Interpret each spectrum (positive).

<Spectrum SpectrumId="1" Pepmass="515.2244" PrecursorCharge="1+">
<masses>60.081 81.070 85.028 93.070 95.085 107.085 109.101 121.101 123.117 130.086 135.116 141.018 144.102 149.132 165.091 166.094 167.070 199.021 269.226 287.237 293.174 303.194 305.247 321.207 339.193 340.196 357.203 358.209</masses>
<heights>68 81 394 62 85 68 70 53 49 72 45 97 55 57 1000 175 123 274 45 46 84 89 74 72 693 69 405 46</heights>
<ann>"" "C6H9+" "C4H5O2+" "C7H9+" "C7H11+" "C8H11+" "C8H13+" "C9H13+" "C9H15+" "" "C10H15+" "C6H5O4+" "" "C11H17+" "C10H13O2+" "" "C9H11O3+" "C6H8NaO6+" "C20H29+" "C20H31O+" "C17H25O4+" "" "C20H33O2+" "C19H29O4+ (C7H7NaO5 lost)" "C20H28NaO3+ (C6H8O6 lost)" "" "C20H30NaO4+ (C6H6O5 lost)" ""</ann>
</Spectrum>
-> Ion C26H36NaO9+, likely [M+Na]+ of C26H36O9; structure open. Retention 265 s.

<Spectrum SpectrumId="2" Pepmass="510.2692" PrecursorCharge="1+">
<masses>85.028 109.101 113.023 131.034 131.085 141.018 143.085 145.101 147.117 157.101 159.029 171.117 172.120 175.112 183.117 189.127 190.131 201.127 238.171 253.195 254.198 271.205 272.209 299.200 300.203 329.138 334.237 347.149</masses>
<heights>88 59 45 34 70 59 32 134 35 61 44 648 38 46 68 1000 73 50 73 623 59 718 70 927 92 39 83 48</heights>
<ann>"C4H5O2+" "C8H13+" "C5H5O3+" "" "C10H11+" "C6H5O4+" "" "C11H13+" "" "C12H13+" "C6H7O5+" "C13H15+" "" "C12H15O+" "C14H15+" "C13H17O+" "" "C14H17O+" "" "C19H25+" "" "C19H27O+" "" "C20H27O2+" "" "" "C20H32NO3+ (C6H8O6 lost)" "C19H23O6+ (C7H17NO3 lost)"</ann>
</Spectrum>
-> Ion C26H40NO9+, likely [M+NH4]+ of C26H36O9; structure open. Class: Prenol lipids. Retention 265 s.

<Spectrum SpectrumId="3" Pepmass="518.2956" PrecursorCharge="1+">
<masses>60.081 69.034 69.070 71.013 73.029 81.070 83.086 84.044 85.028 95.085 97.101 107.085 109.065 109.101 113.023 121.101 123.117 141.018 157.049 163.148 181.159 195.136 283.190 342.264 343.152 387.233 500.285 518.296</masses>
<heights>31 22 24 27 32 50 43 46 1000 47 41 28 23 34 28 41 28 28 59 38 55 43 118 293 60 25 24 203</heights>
<ann>"" "" "" "" "" "C6H9+" "C6H11+" "C4H6NO+" "C4H5O2+" "C7H11+" "C7H13+" "" "" "" "" "C9H13+" "" "" "C7H9O4+" "" "C12H21O+" "" "C16H27O4+" "C19H36NO4+ (C6H8O6 lost)" "" "" "" "C25H44NO10+ (precursor)"</ann>
</Spectrum>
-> Best formula C25H43NO10 as [M+H]+; not identified further. Retention 266 s.

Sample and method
Organism or sample type: Homo sapiens
MS platform: Q Exactive
Preparation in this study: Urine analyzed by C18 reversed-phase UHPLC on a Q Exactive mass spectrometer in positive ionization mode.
Material: urine
Clinical group: healthy
Method: C18 RP-UHPLC positive mode, Q Exactive
Project: SEED Grants - - Urine
Tags: GNPS, Urine, SEED Grants, Metabolomics
